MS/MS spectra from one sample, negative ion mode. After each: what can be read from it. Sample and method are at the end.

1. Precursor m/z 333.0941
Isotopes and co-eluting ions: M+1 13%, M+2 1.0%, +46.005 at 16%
# 50-100%
89.0241 [C3H5O3-]
# 0-15%
108.9016, 110.0244 [C5H4NO2-], 110.8987, 152.0349, 200.0563, 243.0617 [C9H11N2O6- (C3H6O3 lost)]
Which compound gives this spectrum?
Tentative composition C12H17N2O9-. Elutes at 2.5 min. Energy setting: 35.

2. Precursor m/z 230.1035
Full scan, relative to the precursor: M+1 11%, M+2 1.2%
# 50-100%
58.0293 [C2H4NO-], 108.0815 [C7H10N-], 114.0918 [C6H12NO-], 170.0820 [C8H12NO3- (C2H4O2 lost)], 230.1030 [C10H16NO5- precursor]
# 15-50%
74.0242 [C2H4NO2-], 98.0607 [C5H8NO-], 100.0036 [C3H2NO3-], 140.0709 [C7H10NO2- (C3H6O3 lost)], 142.0865 [C7H12NO2- (C3H4O3 lost)], 185.0563, 188.0924 [C8H14NO4- (C2H2O lost)], 212.0918 [C10H14NO4- (H2O lost)]
# 0-15%
59.0135 [C2H3O2-], 65.0950, 131.8251, 203.8247, 219.2009
Best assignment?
The ion is C10H16NO5-. Likely class: Carboxylic acids and derivatives. Elutes at 2.6 min. Energy setting: 35.

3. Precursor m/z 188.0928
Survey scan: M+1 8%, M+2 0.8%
# 50-100%
146.0818 [C6H12NO3- (C2H2O lost)]
# 15-50%
58.0295 [C2H4NO-]
# 0-15%
100.0764 [C5H10NO- (C3H4O3 lost)], 105.0184, 114.0917 [C6H12NO- (C2H2O3 lost)], 126.0748, 126.0920, 126.1001, 128.0348, 142.0871, 172.1804, 188.0924 [C8H14NO4- precursor]
Which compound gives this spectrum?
C8H14NO4-; most likely C8H15NO4 as [M-H]-. No structure assigned. Likely class: Carboxylic acids and derivatives. Elutes at 2.9 min. Energy setting: 35.

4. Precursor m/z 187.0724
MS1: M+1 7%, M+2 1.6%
# 50-100%
58.0295 [C2H4NO-], 125.0717 [C6H9N2O- (CH2O3 lost)], 125.0968, 127.0508 [C5H7N2O2- (C2H4O2 lost)], 145.0615 [C5H9N2O3- (C2H2O lost)]
# 15-50%
143.1186, 187.0719 [C7H11N2O4- precursor]
# 0-15%
74.0243 [C2H4NO2-], 83.0609 [C4H7N2-], 84.0449 [C4H6NO-], 88.0397, 97.0654 [C6H9O- (CH2N2O3 lost)], 101.0715 [C4H9N2O- (C3H2O3 lost)], 105.0189 [C3H5O4- (C4H6N2 lost)], 109.0402 [C5H5N2O- (C2H6O3 lost)], 123.0811, 128.0347 [C5H6NO3- (C2H5NO lost)], 169.0613 [C7H9N2O3- (H2O lost)]
What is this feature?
The ion is C7H11N2O4-. Likely class: Carboxylic acids and derivatives. Elutes at 2.9 min. Energy setting: 35.

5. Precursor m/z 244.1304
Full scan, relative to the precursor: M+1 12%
# 50-100%
59.0135 [C2H3O2-]
# 15-50%
74.0242 [C2H4NO2-], 129.1027 [C6H13N2O-], 226.1192 [C10H16N3O3- (H2O lost)]
# 0-15%
57.9837, 70.0293 [C3H4NO-], 96.0085 [C4H2NO2-], 99.1176 [C7H15-], 113.1248, 114.0193 [C4H4NO3-], 130.0870 [C6H12NO2-], 241.1219, 244.1294 [C10H18N3O4- precursor]
Identity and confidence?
The ion is C10H18N3O4-. Elutes at 2.9 min. Energy setting: 35.

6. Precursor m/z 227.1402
# 50-100%
114.0557 [C5H8NO2-], 227.1398 [C11H19N2O3- precursor]
# 15-50%
59.0136 [C2H3O2-], 82.0656 [C5H8N-], 183.1497 [C10H19N2O- (CO2 lost)]
# 0-15%
114.0296, 131.0346, 173.1973
Annotation?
C11H19N2O3-; most likely C11H20N2O3 as [M-H]-. No structure assigned. Likely class: Carboxylic acids and derivatives. Elutes at 2.9 min. Energy setting: 35.
Possible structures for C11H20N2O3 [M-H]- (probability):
  H-Ile-Pro-OH, CCC(C)C(N)C(=O)N1CCCC1C(=O)O 0.06
  Leucylproline, CC(C)CC(N)C(=O)N1CCCC1C(=O)O 0.06
  not listed 0.88

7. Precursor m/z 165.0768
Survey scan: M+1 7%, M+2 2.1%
# 50-100%
59.0135 [C2H3O2-], 78.9587
# 15-50%
71.0134 [C3H3O2- (C3H10O3 lost)], 74.0004, 89.0239 [C3H5O3- (C3H8O2 lost)], 91.0395 [C3H7O3- (C3H6O2 lost)], 96.9693, 101.0239 [C4H5O3- (C2H8O2 lost)], 121.0288
# 0-15%
89.9812, 106.0923, 141.8561, 154.8454
Annotation?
The ion is C6H13O5-. Elutes at 2.9 min. Energy setting: 35.

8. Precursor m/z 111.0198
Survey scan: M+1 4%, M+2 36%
# 50-100%
67.0298 [C3H3N2- (CO2 lost)]
# 15-50%
111.0196 [C4H3N2O2- precursor]
# 0-15%
56.9661, 68.0331
What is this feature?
C4H3N2O2-; most likely C4H4N2O2 as [M-H]-. No structure assigned. Elutes at 2.9 min. Energy setting: 35.
Possible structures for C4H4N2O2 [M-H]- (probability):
  Uracil, O=c1cc[nH]c(=O)[nH]1 0.26
  1H-pyrazole-5-carboxylic acid, O=C(O)c1cc[nH]n1 0.06
  3H-imidazole-4-carboxylic acid, O=C(O)c1c[nH]cn1 0.06
  not listed 0.62

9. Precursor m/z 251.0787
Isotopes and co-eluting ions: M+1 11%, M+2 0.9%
# 50-100%
135.0308 [C5H3N4O-]
# 15-50%
141.0666 [C6H9N2O2-], 185.0564 [C7H9N2O4- (C3H2N2 lost)], 215.0669, 251.0783 [C10H11N4O4- precursor]
# 0-15%
59.0133, 82.0294 [C4H4NO-], 85.0402, 87.0084, 92.0252 [C4H2N3-], 108.0198 [C4H2N3O-], 113.0351, 118.0404, 126.0555, 128.0348 [C5H6NO3-], 153.0666 [C7H9N2O2- (C3H2N2O2 lost)], 161.0465 [C7H5N4O- (C3H6O3 lost)], 171.0768
What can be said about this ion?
C10H11N4O4-; most likely C10H12N4O4 as [M-H]-. No structure assigned. Elutes at 3.0 min. Energy setting: 35.
Possible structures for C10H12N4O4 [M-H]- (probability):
  Deoxyinosine, O=c1[nH]cnc2c1ncn2C1CC(O)C(CO)O1 0.26
  not listed 0.74

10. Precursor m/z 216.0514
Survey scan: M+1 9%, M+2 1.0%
# 50-100%
86.0244 [C3H4NO2-]
# 15-50%
82.0294 [C4H4NO-], 141.0665, 172.0610 [C7H10NO4- (CO2 lost)], 186.0599
# 0-15%
59.0134 [C2H3O2-], 83.0328, 84.0449 [C4H6NO-], 85.0402, 100.0762 [C5H10NO-], 128.0712 [C6H10NO2- (C2O4 lost)], 131.0820, 142.0699, 153.0663, 154.0505 [C7H8NO3- (CH2O3 lost)], 154.0698, 173.0924, 185.0565
Best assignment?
C8H10NO6-; most likely C8H11NO6 as [M-H]-. No structure assigned. Likely class: Carboxylic acids and derivatives. Elutes at 3.0 min. Energy setting: 35.
Possible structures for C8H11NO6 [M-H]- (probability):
  2-(2-oxopropanoylamino)pentanedioic acid, CC(=O)C(=O)NC(CCC(=O)O)C(=O)O 0.14
  O=C(O)CCCNC(=O)C(=O)CC(=O)O (in silico) 0.04
  not listed 0.82

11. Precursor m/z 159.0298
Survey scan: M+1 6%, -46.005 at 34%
# 50-100%
59.0135 [C2H3O2-]
# 0-15%
61.0177, 73.0911, 83.8763, 115.0396 [C5H7O3- (CO2 lost)]
What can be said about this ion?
The ion is C6H7O5-. Elutes at 3.0 min. Energy setting: 35.

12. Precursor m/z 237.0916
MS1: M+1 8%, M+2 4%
# 50-100%
79.9570, 237.0911 [C8H17N2O4S- precursor]
# 0-15%
80.9647 [HO3S-], 87.0082, 90.1059, 106.9802 [C2H3O3S-], 163.8055, 188.9427, 193.0652 [C6H13N2O3S- (C2H4O lost)], 207.0800 [C7H15N2O3S- (CH2O lost)]
What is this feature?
4-(2-Hydroxyethyl)-1-piperazineethanesulfonic acid, C8H18N2O4S, [M-H]-, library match (level 2). SMILES O=S(=O)(O)CCN1CCN(CCO)CC1. (Organoheterocyclic compounds > Diazinanes). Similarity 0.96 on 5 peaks. Elutes at 3.0 min. Energy setting: 35.

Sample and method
Species: Vibrio cholerae
Instrument: Thermo Fusion Orbitrap
Sample: material: bacterial cells; strain: N16961 background; method: hilic neg; factor: mutanat; sample source: Bacterial origin
Dataset: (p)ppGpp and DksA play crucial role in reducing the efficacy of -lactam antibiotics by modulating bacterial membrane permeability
